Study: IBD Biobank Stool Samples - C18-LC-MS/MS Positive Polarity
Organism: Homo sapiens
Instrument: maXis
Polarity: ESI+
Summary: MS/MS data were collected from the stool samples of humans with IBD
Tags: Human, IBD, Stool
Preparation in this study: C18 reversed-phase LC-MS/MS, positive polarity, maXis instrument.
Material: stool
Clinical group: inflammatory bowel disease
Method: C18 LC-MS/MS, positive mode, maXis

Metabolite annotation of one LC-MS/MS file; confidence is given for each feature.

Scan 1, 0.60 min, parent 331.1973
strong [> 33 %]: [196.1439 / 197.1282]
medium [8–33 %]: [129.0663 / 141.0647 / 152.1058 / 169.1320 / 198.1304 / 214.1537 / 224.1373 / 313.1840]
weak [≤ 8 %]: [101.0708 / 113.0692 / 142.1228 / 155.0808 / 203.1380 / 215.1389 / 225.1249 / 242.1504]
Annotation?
Ion C14H27N4O5+, likely [M+H]+ of C14H26N4O5; structure open. (p = 0.95).
Ranked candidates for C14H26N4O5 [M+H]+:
Gln-Leu-Ala, CC(C)CC(NC(=O)C(N)CCC(N)=O)C(=O)NC(C)C(=O)O: 0.45
Gln-Ile-Ala, CCC(C)C(NC(=O)C(N)CCC(N)=O)C(=O)NC(C)C(=O)O: 0.11
none of these: 0.44
Fragment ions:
101.0708 C4H9N2O+
129.0663 C5H9N2O2+
141.0647 C6H9N2O2+
152.1058 C9H14NO+
155.0808 C7H11N2O2+
169.1320 C9H17N2O+
196.1439 C10H18N3O+
197.1282 C10H17N2O2+
214.1537 C10H20N3O2+
215.1389 C10H19N2O3+
224.1373 C11H18N3O2+
313.1840 C14H25N4O4+ loss of H2O

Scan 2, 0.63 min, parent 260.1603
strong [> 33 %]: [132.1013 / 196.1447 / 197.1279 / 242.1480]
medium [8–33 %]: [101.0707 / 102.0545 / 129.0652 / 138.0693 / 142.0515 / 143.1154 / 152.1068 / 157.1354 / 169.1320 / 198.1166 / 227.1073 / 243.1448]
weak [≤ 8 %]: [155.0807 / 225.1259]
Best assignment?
Ion C11H22N3O4+, likely [M+H]+ of C11H21N3O4; structure open. Class: Carboxylic acids and derivatives. (p = 0.99).
Ranked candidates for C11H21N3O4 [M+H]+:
Gln-Leu, CC(C)CC(NC(=O)C(N)CCC(N)=O)C(=O)O: 0.20
Gln-Ile, CCC(C)C(NC(=O)C(N)CCC(N)=O)C(=O)O: 0.07
none of these: 0.73
Fragment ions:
101.0707 C4H9N2O+
102.0545 C4H8NO2+
129.0652 C5H9N2O2+
132.1013 C6H14NO2+
142.0515 C9H6N2+•
152.1068 C9H14NO+
155.0807 C7H11N2O2+
169.1320 C9H17N2O+ loss of C2H5NO3
196.1447 C10H18N3O+ loss of CH2O2 + H2O
197.1279 C10H17N2O2+ loss of CH5NO2
242.1480 C11H20N3O3+ loss of H2O

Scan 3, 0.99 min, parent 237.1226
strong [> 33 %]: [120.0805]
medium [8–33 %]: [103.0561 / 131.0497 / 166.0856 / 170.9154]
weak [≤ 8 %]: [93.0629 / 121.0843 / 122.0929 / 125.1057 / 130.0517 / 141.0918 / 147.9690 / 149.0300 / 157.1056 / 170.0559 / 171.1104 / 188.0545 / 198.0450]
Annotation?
Ion C12H17N2O3+, likely [M+H]+ of C12H16N2O3; structure open. Class: Carboxylic acids and derivatives. (p = 0.96).
Ranked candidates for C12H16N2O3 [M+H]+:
beta-Ala-Phe, NCCC(=O)NC(Cc1ccccc1)C(=O)O: 0.40
Ala-phe, CC(N)C(=O)NC(Cc1ccccc1)C(=O)O: 0.06
none of these: 0.54
Fragment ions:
120.0805 C8H10N+
125.1057 C7H13N2+
131.0497 C9H7O+
166.0856 C9H12NO2+ loss of C3H5NO

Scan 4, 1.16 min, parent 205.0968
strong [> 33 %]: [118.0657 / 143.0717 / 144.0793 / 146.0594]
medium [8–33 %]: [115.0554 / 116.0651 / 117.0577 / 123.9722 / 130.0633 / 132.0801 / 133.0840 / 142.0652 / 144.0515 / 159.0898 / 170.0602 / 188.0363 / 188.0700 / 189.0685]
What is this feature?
Formula C11H12N2O2, ion [M+H]+. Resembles Tryptophan (c1cccc2[nH]cc(CC(N)C(=O)O)c12) but not peak for peak; possibly an isomer. Class: Indoles and derivatives.
Fragment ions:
117.0577 C8H7N+•
118.0657 C8H8N+ loss of C3H5NO2
132.0801 C9H10N+ loss of C2H3NO2
142.0652 C10H8N+ loss of CH5NO2
143.0717 C10H9N+•
144.0793 C10H10N+ loss of CH3NO2
146.0594 C9H8NO+ loss of C2H5NO
170.0602 C11H8NO+ loss of H2O + NH3
188.0700 C11H10NO2+ loss of NH3

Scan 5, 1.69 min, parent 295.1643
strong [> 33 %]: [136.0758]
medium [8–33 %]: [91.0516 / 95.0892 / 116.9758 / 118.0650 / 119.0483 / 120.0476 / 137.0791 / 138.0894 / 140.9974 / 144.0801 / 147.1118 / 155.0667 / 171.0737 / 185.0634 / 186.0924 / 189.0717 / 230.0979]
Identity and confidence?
Ion C15H23N2O4+, likely [M+H]+ of C15H22N2O4; structure open. Class: Carboxylic acids and derivatives. (p = 0.92).
Fragment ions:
118.0650 C8H8N+
119.0483 C8H7O+
136.0758 C8H10NO+
144.0801 C10H10N+
147.1118 C6H15N2O2+

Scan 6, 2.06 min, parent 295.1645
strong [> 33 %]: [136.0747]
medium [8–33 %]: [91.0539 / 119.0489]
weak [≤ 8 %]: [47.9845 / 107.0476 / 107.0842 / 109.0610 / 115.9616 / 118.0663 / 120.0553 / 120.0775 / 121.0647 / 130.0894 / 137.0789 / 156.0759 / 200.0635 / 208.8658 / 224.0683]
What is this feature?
Tentative: H-Tyr-Leu-OH (C15H22N2O4, [M+H]+), CC(C)CC(NC(=O)C(N)Cc1ccc(O)cc1)C(=O)O, or a close isomer. Could also be H-Tyr-Ile-OH (CCC(C)C(NC(=O)C(N)Cc1ccc(O)cc1)C(=O)O). (Organic acids and derivatives > Carboxylic acids and derivatives).
Fragment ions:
91.0539 C7H7+
119.0489 C8H7O+
121.0647 C8H9O+
136.0747 C8H10NO+

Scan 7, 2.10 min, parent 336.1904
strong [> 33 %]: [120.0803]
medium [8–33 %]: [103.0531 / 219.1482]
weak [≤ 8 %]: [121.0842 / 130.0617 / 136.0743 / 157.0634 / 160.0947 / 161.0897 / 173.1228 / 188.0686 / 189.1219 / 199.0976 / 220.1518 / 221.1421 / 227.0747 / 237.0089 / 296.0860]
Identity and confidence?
Ion C17H26N3O4+, likely [M+H]+ of C17H25N3O4; structure open. (p = 0.97).
Ranked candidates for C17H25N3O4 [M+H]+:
Phe-Ala-Val, CC(NC(=O)C(N)Cc1ccccc1)C(=O)NC(C(=O)O)C(C)C: 0.10
Phe-Val-Ala, CC(NC(=O)C(NC(=O)C(N)Cc1ccccc1)C(C)C)C(=O)O: 0.08
none of these: 0.82
Fragment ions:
103.0531 C8H7+
120.0803 C8H10N+
136.0743 C8H10NO+
157.0634 C11H9O+
188.0686 C11H10NO2+
189.1219 C8H17N2O3+
219.1482 C13H19N2O+

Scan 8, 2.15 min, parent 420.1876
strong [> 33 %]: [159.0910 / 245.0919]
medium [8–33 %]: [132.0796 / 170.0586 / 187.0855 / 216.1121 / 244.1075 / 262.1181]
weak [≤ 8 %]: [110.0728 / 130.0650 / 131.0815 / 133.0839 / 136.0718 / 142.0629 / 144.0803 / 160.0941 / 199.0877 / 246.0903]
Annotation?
Ion C19H26N5O6+, likely [M+H]+ of C19H25N5O6; structure open. Class: Polypeptides. (p = 0.96).
Ranked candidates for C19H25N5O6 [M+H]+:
CC(O)C(N)C(=O)NCC(=O)NC(Cc1c[nH]c2ccccc12)C(=O)NCC(=O)O (in silico): 0.08
CC(O)C(NC(=O)CN)C(=O)NC(Cc1c[nH]c2ccccc12)C(=O)NCC(=O)O (in silico): 0.03
none of these: 0.89
Fragment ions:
130.0650 C9H8N+
131.0815 C5H11N2O2+
132.0796 C9H10N+
136.0718 C3H10N3O3+
144.0803 C10H10N+
159.0910 C10H11N2+
170.0586 C11H8NO+
187.0855 C11H11N2O+
216.1121 C12H14N3O+
244.1075 C13H14N3O2+
245.0919 C13H13N2O3+
246.0903 C17H12NO+
262.1181 C13H16N3O3+

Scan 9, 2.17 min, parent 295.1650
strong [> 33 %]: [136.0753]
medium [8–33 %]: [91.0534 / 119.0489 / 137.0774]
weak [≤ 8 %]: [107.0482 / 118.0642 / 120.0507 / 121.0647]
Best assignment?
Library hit: H-Tyr-Leu-OH; C15H22N2O4; [M+H]+; CC(C)CC(NC(=O)C(N)Cc1ccc(O)cc1)C(=O)O. The isomer H-Tyr-Ile-OH (CCC(C)C(NC(=O)C(N)Cc1ccc(O)cc1)C(=O)O) fits about as well. Compound class: Carboxylic acids and derivatives.
Fragment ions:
91.0534 C7H7+
119.0489 C8H7O+
121.0647 C8H9O+
136.0753 C8H10NO+

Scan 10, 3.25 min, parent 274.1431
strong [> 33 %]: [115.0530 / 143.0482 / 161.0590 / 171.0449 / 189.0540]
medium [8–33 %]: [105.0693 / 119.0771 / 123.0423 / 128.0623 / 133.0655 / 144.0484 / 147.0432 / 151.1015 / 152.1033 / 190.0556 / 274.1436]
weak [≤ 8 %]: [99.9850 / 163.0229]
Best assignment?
Ion formula C16H20NO3+; adduct and structure open. (p = 1.00).
Fragment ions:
105.0693 C8H9+
115.0530 C9H7+
133.0655 C9H9O+
143.0482 C10H7O+
147.0432 C9H7O2+
161.0590 C10H9O2+
189.0540 C11H9O3+ loss of C5H11N
274.1436 C16H20NO3+ precursor

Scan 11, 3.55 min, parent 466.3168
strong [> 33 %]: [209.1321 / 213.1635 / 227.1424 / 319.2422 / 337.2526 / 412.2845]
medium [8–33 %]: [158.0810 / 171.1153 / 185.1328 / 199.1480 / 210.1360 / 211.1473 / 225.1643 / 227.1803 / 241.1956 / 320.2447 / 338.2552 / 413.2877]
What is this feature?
Putatively glycocholic acid (C26H43NO6, [M+H]+): O=C(O)CN=C(O)CCC(C)C1CCC2C3C(O)CC4CC(O)CCC4(C)C3CC(O)C12C No standard was run, so an isomer is possible. Class: Lipids and lipid-like molecules / Steroids and steroid derivatives.
Fragment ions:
158.0810 C7H12NO3+ (*C(C)CCC(O)=NCC(=O)O)
171.1153 C13H15+
185.1328 C14H17+
199.1480 C15H19+
209.1321 C16H17+
211.1473 C16H19+
213.1635 C16H21+
225.1643 C17H21+
227.1424 C16H19O+
227.1803 C17H23+
241.1956 C18H25+
319.2422 C24H31+
337.2526 C24H33O+
412.2845 C26H38NO3+ loss of 3 H2O

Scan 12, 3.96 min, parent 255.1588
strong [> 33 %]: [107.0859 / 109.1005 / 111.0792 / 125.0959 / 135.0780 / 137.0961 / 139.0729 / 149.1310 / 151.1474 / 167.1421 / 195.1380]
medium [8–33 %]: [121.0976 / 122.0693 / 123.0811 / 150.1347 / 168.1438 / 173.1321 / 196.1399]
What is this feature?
Ion formula C14H23O4+; adduct and structure open. (p = 1.00).
Fragment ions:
107.0859 C8H11+
109.1005 C8H13+
111.0792 C7H11O+
123.0811 C8H11O+
125.0959 C8H13O+
137.0961 C9H13O+
149.1310 C11H17+
151.1474 C11H19+
167.1421 C11H19O+ loss of C3H4O3
173.1321 C13H17+ loss of CH6O4
195.1380 C12H19O2+ loss of C2H4O2
